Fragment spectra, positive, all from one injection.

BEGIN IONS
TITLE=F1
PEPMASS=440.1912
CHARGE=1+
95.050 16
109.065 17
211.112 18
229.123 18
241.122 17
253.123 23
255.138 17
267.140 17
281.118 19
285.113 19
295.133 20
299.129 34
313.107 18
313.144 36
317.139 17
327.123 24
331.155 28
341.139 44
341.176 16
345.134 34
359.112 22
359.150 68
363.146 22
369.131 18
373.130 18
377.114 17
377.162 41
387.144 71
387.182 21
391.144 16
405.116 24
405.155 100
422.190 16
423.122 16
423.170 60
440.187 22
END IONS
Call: Likely formula C21H26O9 ([M+NH4]+, ion C21H30NO9+). RT 5.0 min.
Fragment ions: 95.050 = C6H7O+; 109.065 = C7H9O+; 211.112 = C15H15O+; 229.123 = C15H17O2+; 241.122 = C16H17O2+; 255.138 = C17H19O2+; 267.140 = C18H19O2+; 281.118 = C18H17O3+; 295.133 = C19H19O3+; 299.129 = C18H19O4+; 313.107 = C18H17O5+; 313.144 = C19H21O4+; 317.139 = C18H21O5+; 327.123 = C19H19O5+; 331.155 = C19H23O5+; 341.139 = C20H21O5+ (CH9NO4 lost); 345.134 = C19H21O6+ (C2H9NO3 lost); 359.150 = C20H23O6+ (CH7NO3 lost); 363.146 = C19H23O7+ (C2H7NO2 lost); 373.130 = C20H21O7+ (CH9NO2 lost); 387.144 = C21H23O7+ (2 H2O + NH3 lost); 405.155 = C21H25O8+ (H2O + NH3 lost)

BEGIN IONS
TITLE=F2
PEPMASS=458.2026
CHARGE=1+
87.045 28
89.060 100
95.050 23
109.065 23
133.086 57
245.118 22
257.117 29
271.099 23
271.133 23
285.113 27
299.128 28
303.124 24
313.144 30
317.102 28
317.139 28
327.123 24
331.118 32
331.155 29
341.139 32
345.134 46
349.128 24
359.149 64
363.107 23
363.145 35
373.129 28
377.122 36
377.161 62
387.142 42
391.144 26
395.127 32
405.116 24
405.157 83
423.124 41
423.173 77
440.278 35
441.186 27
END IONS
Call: The ion is C21H32NO10+. RT 4.8 min.
Fragment ions: 87.045 = C4H7O2+; 89.060 = C4H9O2+; 95.050 = C6H7O+; 109.065 = C7H9O+; 245.118 = C15H17O3+; 299.128 = C18H19O4+; 313.144 = C19H21O4+; 317.139 = C18H21O5+; 327.123 = C19H19O5+; 331.118 = C18H19O6+; 331.155 = C19H23O5+; 341.139 = C20H21O5+; 345.134 = C19H21O6+; 349.128 = C18H21O7+; 359.149 = C20H23O6+ (CH9NO4 lost); 363.145 = C19H23O7+ (C2H9NO3 lost); 373.129 = C20H21O7+ (CH11NO3 lost); 377.161 = C20H25O7+ (CH7NO3 lost)

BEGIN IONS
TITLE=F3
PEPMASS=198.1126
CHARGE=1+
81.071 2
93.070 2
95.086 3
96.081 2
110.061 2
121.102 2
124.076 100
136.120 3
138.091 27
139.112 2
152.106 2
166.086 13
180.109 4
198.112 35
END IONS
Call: Likely formula C10H15NO3 ([M+H]+, ion C10H16NO3+). RT 5.0 min.
Fragment ions: 124.076 = C7H10NO+ (C3H6O2 lost); 138.091 = C8H12NO+ (C2H4O2 lost); 166.086 = C9H12NO2+ (CH4O lost); 198.112 = C10H16NO3+ precursor

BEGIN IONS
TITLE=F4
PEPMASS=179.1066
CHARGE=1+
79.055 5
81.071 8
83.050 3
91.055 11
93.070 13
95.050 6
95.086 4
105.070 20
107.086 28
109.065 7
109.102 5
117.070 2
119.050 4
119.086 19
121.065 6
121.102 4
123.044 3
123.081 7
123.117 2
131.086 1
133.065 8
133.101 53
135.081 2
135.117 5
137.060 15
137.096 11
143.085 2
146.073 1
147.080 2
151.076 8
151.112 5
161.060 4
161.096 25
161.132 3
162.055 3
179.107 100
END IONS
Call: The ion is C11H15O2+. RT 4.9 min.
Fragment ions: 79.055 = C6H7+; 81.071 = C6H9+ (C5H6O2 lost); 83.050 = C5H7O+ (C6H8O lost); 91.055 = C7H7+ (C4H8O2 lost); 93.070 = C7H9+ (C4H6O2 lost); 95.050 = C6H7O+ (C5H8O lost); 95.086 = C7H11+ (C4H4O2 lost); 105.070 = C8H9+ (C3H6O2 lost); 107.086 = C8H11+ (C3H4O2 lost); 109.065 = C7H9O+ (C4H6O lost); 109.102 = C8H13+ (C3H2O2 lost); 119.050 = C8H7O+ (C3H8O lost); 119.086 = C9H11+ (C2H4O2 lost); 121.065 = C8H9O+ (C3H6O lost); 123.044 = C7H7O2+ (C4H8 lost); 123.081 = C8H11O+ (C3H4O lost); 133.065 = C9H9O+ (C2H6O lost); 135.081 = C9H11O+ (C2H4O lost); 135.117 = C10H15+ (CO2 lost); 137.060 = C8H9O2+ (C3H6 lost); 137.096 = C9H13O+ (C2H2O lost); 151.076 = C9H11O2+ (C2H4 lost); 151.112 = C10H15O+ (CO lost); 161.096 = C11H13O+ (H2O lost); 179.107 = C11H15O2+ precursor

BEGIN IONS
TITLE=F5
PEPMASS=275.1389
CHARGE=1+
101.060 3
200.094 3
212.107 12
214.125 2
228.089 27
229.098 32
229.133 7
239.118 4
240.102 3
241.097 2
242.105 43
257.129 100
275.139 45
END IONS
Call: Likely formula C15H18N2O3 ([M+H]+, ion C15H19N2O3+). RT 4.8 min.
Fragment ions: 212.107 = C14H14NO+ (CH5NO2 lost); 228.089 = C13H12N2O2+•; 229.098 = C13H13N2O2+ (C2H6O lost); 229.133 = C14H17N2O+ (CH2O2 lost); 239.118 = C15H15N2O+ (2 H2O lost); 242.105 = C14H14N2O2+•; 257.129 = C15H17N2O2+ (H2O lost); 275.139 = C15H19N2O3+ precursor

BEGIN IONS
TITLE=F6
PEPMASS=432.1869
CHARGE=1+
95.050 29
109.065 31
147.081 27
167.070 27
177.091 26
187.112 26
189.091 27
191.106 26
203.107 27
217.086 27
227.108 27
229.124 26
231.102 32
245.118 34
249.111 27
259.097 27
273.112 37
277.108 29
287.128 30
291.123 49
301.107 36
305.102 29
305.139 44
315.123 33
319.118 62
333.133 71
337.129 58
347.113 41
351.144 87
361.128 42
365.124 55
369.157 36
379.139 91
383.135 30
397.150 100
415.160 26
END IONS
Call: Likely formula C19H26O10 ([M+NH4]+, ion C19H30NO10+). RT 5.0 min.
Fragment ions: 95.050 = C6H7O+; 109.065 = C7H9O+; 147.081 = C10H11O+; 167.070 = C9H11O3+; 177.091 = C11H13O2+; 187.112 = C13H15O+; 189.091 = C12H13O2+; 191.106 = C12H15O2+; 203.107 = C13H15O2+; 217.086 = C13H13O3+; 227.108 = C15H15O2+; 229.124 = C15H17O2+; 231.102 = C14H15O3+; 273.112 = C16H17O4+; 287.128 = C17H19O4+; 291.123 = C16H19O5+; 301.107 = C17H17O5+; 305.102 = C16H17O6+; 305.139 = C17H21O5+; 315.123 = C18H19O5+; 319.118 = C17H19O6+; 333.133 = C18H21O6+ (CH9NO4 lost); 337.129 = C17H21O7+ (C2H9NO3 lost); 347.113 = C18H19O7+ (CH11NO3 lost); 351.144 = C18H23O7+ (CH7NO3 lost); 361.128 = C19H21O7+ (H9NO3 lost); 365.124 = C18H21O8+ (CH9NO2 lost); 379.139 = C19H23O8+ (2 H2O + NH3 lost); 383.135 = C18H23O9+ (CH7NO lost); 397.150 = C19H25O9+ (H2O + NH3 lost); 415.160 = C19H27O10+ (NH3 lost)

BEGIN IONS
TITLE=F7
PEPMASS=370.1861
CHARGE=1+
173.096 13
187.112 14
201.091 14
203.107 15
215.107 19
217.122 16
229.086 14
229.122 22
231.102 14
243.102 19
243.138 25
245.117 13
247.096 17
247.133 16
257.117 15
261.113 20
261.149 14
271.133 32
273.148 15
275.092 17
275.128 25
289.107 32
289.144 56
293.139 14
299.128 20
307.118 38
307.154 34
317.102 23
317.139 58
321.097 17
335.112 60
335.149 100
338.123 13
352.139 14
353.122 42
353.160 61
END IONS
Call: Likely formula C18H24O7 ([M+NH4]+, ion C18H28NO7+). RT 5.0 min.
Fragment ions: 173.096 = C12H13O+; 187.112 = C13H15O+; 201.091 = C13H13O2+; 203.107 = C13H15O2+; 217.122 = C14H17O2+; 229.122 = C15H17O2+; 243.102 = C15H15O3+; 243.138 = C16H19O2+; 245.117 = C15H17O3+; 247.133 = C15H19O3+; 257.117 = C16H17O3+; 261.113 = C15H17O4+; 261.149 = C16H21O3+; 271.133 = C17H19O3+ (CH9NO4 lost); 273.148 = C17H21O3+ (CH7NO4 lost); 275.092 = C15H15O5+ (C3H13NO2 lost); 275.128 = C16H19O4+ (C2H9NO3 lost); 289.107 = C16H17O5+ (C2H11NO2 lost); 289.144 = C17H21O4+ (CH7NO3 lost); 293.139 = C16H21O5+ (C2H7NO2 lost); 299.128 = C18H19O4+ (H9NO3 lost); 307.118 = C16H19O6+ (C2H9NO lost); 307.154 = C17H23O5+ (CH5NO2 lost); 317.139 = C18H21O5+ (2 H2O + NH3 lost); 335.149 = C18H23O6+ (H2O + NH3 lost); 353.160 = C18H25O7+ (NH3 lost)

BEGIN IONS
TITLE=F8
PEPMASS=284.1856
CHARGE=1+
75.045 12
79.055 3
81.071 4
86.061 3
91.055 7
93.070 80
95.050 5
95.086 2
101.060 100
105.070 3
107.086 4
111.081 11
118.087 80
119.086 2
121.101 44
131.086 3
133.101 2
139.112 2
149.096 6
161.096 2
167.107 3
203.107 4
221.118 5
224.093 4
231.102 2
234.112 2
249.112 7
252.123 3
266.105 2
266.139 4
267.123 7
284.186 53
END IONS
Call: The ion is C15H26NO4+. RT 4.7 min.
Fragment ions: 75.045 = C3H7O2+; 91.055 = C7H7+; 93.070 = C7H9+; 95.050 = C6H7O+; 101.060 = C5H9O2+; 111.081 = C7H11O+; 149.096 = C10H13O+; 221.118 = C13H17O3+ (C2H9NO lost); 284.186 = C15H26NO4+ precursor

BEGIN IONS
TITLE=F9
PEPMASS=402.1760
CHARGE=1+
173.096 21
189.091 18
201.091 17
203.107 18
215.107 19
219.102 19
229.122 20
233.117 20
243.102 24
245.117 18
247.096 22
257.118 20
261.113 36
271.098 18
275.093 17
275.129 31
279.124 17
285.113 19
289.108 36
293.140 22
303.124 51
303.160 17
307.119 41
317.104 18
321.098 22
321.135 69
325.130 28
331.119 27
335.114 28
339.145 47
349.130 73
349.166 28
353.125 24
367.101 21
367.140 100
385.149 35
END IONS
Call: Likely formula C18H24O9 ([M+NH4]+, ion C18H28NO9+). RT 4.7 min.
Fragment ions: 173.096 = C12H13O+; 189.091 = C12H13O2+; 201.091 = C13H13O2+; 203.107 = C13H15O2+; 215.107 = C14H15O2+; 219.102 = C13H15O3+; 229.122 = C15H17O2+; 233.117 = C14H17O3+; 243.102 = C15H15O3+; 245.117 = C15H17O3+; 257.118 = C16H17O3+; 261.113 = C15H17O4+; 271.098 = C16H15O4+; 275.093 = C15H15O5+; 275.129 = C16H19O4+; 279.124 = C15H19O5+; 285.113 = C17H17O4+; 289.108 = C16H17O5+; 293.140 = C16H21O5+; 303.124 = C17H19O5+ (CH9NO4 lost); 307.119 = C16H19O6+ (C2H9NO3 lost); 317.104 = C17H17O6+ (CH11NO3 lost); 321.098 = C16H17O7+ (C2H11NO2 lost); 321.135 = C17H21O6+ (CH7NO3 lost); 325.130 = C16H21O7+ (C2H7NO2 lost); 331.119 = C18H19O6+ (H9NO3 lost); 335.114 = C17H19O7+ (CH9NO2 lost); 339.145 = C17H23O7+ (CH5NO2 lost); 349.130 = C18H21O7+ (2 H2O + NH3 lost); 367.140 = C18H23O8+ (H2O + NH3 lost); 385.149 = C18H25O9+ (NH3 lost)

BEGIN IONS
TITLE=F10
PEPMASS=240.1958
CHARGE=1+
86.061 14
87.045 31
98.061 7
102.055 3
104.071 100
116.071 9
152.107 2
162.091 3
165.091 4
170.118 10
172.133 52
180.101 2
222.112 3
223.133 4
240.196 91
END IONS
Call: Likely formula C14H25NO2 ([M+H]+, ion C14H26NO2+). RT 4.9 min.
Ranked candidates for C14H25NO2 [M+H]+: 11% CC(C)=CCN(CC=C(C)C)CCCC(=O)O (in silico); 89% none of these
Fragment ions: 86.061 = C4H8NO+; 87.045 = C4H7O2+; 98.061 = C5H8NO+; 104.071 = C4H10NO2+; 116.071 = C5H10NO2+; 170.118 = C9H16NO2+ (C5H10 lost); 172.133 = C9H18NO2+ (C5H8 lost); 240.196 = C14H26NO2+ precursor

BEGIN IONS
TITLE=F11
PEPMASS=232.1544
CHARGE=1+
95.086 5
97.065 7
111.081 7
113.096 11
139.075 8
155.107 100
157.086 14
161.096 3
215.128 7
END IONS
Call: The ion is C11H22NO4+. RT 4.9 min.
Fragment ions: 95.086 = C7H11+; 97.065 = C6H9O+; 111.081 = C7H11O+; 113.096 = C7H13O+; 139.075 = C8H11O2+ (C3H11NO2 lost); 155.107 = C9H15O2+ (C2H7NO2 lost); 157.086 = C8H13O3+ (C3H9NO lost); 215.128 = C11H19O4+ (NH3 lost)

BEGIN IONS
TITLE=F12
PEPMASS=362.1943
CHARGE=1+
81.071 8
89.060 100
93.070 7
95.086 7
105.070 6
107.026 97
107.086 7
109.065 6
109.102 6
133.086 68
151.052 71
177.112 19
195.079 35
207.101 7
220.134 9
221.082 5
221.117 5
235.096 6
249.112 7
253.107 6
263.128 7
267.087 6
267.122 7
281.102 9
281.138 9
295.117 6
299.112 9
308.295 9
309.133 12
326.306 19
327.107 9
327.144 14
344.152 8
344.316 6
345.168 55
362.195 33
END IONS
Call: Likely formula C14H29ClO7 ([M+NH4]+, ion C14H33ClNO7+). RT 4.8 min.
Ranked candidates for C14H29ClO7 [M+NH4]+: 43% OCCOCCOCCOCCOCCOCCOCCCl; 57% none of these
Fragment ions: 81.071 = C6H9+; 89.060 = C4H9O2+; 93.070 = C7H9+; 95.086 = C7H11+; 105.070 = C8H9+; 107.026 = C4H8ClO+; 107.086 = C8H11+; 109.065 = C7H9O+; 109.102 = C8H13+; 151.052 = C6H12ClO2+; 177.112 = C8H17O4+; 195.079 = C8H16ClO3+; 345.168 = C14H30ClO7+ (NH3 lost); 362.195 = C14H33ClNO7+ precursor

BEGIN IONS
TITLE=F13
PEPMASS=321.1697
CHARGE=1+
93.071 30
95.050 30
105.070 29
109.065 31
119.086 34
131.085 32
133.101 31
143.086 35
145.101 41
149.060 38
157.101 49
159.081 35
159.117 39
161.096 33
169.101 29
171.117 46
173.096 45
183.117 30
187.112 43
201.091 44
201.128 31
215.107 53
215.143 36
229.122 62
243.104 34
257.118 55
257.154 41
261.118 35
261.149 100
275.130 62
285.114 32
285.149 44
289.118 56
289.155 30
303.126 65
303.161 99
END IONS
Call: The ion is C18H25O5+. RT 5.0 min.
Fragment ions: 93.071 = C7H9+; 95.050 = C6H7O+; 105.070 = C8H9+; 109.065 = C7H9O+; 119.086 = C9H11+; 131.085 = C10H11+; 143.086 = C11H11+; 149.060 = C9H9O2+; 157.101 = C12H13+; 159.081 = C11H11O+; 159.117 = C12H15+; 161.096 = C11H13O+; 169.101 = C13H13+; 171.117 = C13H15+; 173.096 = C12H13O+; 183.117 = C14H15+; 187.112 = C13H15O+; 201.091 = C13H13O2+; 201.128 = C14H17O+; 215.107 = C14H15O2+; 215.143 = C15H19O+; 229.122 = C15H17O2+ (C3H8O3 lost); 257.118 = C16H17O3+ (C2H8O2 lost); 257.154 = C17H21O2+ (CH2O2 + H2O lost); 261.149 = C16H21O3+ (C2H4O2 lost); 285.149 = C18H21O3+ (2 H2O lost)

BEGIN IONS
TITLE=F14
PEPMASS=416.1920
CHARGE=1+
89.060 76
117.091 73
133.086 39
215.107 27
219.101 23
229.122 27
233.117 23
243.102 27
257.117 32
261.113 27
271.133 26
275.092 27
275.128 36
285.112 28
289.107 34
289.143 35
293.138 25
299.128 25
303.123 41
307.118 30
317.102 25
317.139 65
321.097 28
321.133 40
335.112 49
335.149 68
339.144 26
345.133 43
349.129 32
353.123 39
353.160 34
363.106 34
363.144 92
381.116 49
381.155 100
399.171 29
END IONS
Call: Likely formula C19H26O9 ([M+NH4]+, ion C19H30NO9+). RT 4.7 min.
Fragment ions: 89.060 = C4H9O2+; 117.091 = C6H13O2+; 215.107 = C14H15O2+; 219.101 = C13H15O3+; 233.117 = C14H17O3+; 257.117 = C16H17O3+; 271.133 = C17H19O3+; 275.128 = C16H19O4+; 285.112 = C17H17O4+; 289.107 = C16H17O5+; 289.143 = C17H21O4+; 293.138 = C16H21O5+; 299.128 = C18H19O4+; 303.123 = C17H19O5+; 307.118 = C16H19O6+; 317.102 = C17H17O6+ (C2H13NO3 lost); 317.139 = C18H21O5+ (CH9NO4 lost); 321.097 = C16H17O7+ (C3H13NO2 lost); 321.133 = C17H21O6+ (C2H9NO3 lost); 335.112 = C17H19O7+ (C2H11NO2 lost); 335.149 = C18H23O6+ (CH7NO3 lost); 339.144 = C17H23O7+ (C2H7NO2 lost); 345.133 = C19H21O6+ (H9NO3 lost); 349.129 = C18H21O7+ (CH9NO2 lost); 353.160 = C18H25O7+ (CH5NO2 lost); 363.144 = C19H23O7+ (2 H2O + NH3 lost); 381.155 = C19H25O8+ (H2O + NH3 lost)

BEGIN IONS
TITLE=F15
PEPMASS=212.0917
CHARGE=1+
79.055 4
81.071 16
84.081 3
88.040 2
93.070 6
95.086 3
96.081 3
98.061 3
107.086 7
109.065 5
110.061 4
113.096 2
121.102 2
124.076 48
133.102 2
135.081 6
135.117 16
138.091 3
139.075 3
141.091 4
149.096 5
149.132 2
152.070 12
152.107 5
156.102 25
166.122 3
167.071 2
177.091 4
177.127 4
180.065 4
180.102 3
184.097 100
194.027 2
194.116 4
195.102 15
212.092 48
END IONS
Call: The ion is C10H14NO4+. RT 4.8 min.
Fragment ions: 81.071 = C6H9+; 93.070 = C7H9+; 107.086 = C8H11+; 109.065 = C7H9O+; 124.076 = C7H10NO+ (C3H4O3 lost); 135.081 = C9H11O+ (CH3NO3 lost); 152.070 = C8H10NO2+ (C2H4O2 lost); 156.102 = C8H14NO2+ (C2O2 lost); 184.097 = C9H14NO3+ (CO lost); 212.092 = C10H14NO4+ precursor

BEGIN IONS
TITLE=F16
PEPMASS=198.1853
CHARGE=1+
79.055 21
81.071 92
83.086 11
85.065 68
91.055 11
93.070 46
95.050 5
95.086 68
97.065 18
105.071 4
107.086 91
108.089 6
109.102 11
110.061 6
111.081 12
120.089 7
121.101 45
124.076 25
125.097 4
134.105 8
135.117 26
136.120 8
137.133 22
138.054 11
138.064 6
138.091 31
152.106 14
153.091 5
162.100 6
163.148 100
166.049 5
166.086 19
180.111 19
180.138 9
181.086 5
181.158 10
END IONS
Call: The ion is C12H24NO+. RT 4.8 min.
Fragment ions: 79.055 = C6H7+; 81.071 = C6H9+; 83.086 = C6H11+; 85.065 = C5H9O+; 91.055 = C7H7+; 93.070 = C7H9+; 95.050 = C6H7O+; 95.086 = C7H11+; 97.065 = C6H9O+; 105.071 = C8H9+ (C4H15NO lost); 107.086 = C8H11+ (C4H13NO lost); 109.102 = C8H13+ (C4H11NO lost); 111.081 = C7H11O+ (C5H13N lost); 125.097 = C8H13O+ (C4H11N lost); 135.117 = C10H15+ (C2H9NO lost); 137.133 = C10H17+ (C2H7NO lost); 163.148 = C12H19+ (H2O + NH3 lost); 181.158 = C12H21O+ (NH3 lost)

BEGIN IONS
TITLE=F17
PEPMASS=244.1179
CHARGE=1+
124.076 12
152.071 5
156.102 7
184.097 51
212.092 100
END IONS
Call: The ion is C11H18NO5+. RT 4.8 min.
Fragment ions: 124.076 = C7H10NO+; 152.071 = C8H10NO2+ (C3H8O3 lost); 156.102 = C8H14NO2+ (C3H4O3 lost); 184.097 = C9H14NO3+ (C2H4O2 lost); 212.092 = C10H14NO4+ (CH4O lost)

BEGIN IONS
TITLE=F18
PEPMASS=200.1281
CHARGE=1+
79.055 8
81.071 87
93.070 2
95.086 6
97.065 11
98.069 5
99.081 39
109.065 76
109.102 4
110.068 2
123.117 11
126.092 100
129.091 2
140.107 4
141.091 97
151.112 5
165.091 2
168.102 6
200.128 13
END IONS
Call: The ion is C10H18NO3+. RT 4.7 min.
Fragment ions: 79.055 = C6H7+; 81.071 = C6H9+; 95.086 = C7H11+; 97.065 = C6H9O+; 99.081 = C6H11O+; 109.065 = C7H9O+ (C3H9NO2 lost); 123.117 = C9H15+ (CH3NO3 lost); 126.092 = C7H12NO+ (C3H6O2 lost); 140.107 = C8H14NO+ (C2H4O2 lost); 141.091 = C8H13O2+ (C2H5NO lost); 168.102 = C9H14NO2+ (CH4O lost); 200.128 = C10H18NO3+ precursor

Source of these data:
Source given for the study: environmental samples
MS platform: Q Exactive
Preparation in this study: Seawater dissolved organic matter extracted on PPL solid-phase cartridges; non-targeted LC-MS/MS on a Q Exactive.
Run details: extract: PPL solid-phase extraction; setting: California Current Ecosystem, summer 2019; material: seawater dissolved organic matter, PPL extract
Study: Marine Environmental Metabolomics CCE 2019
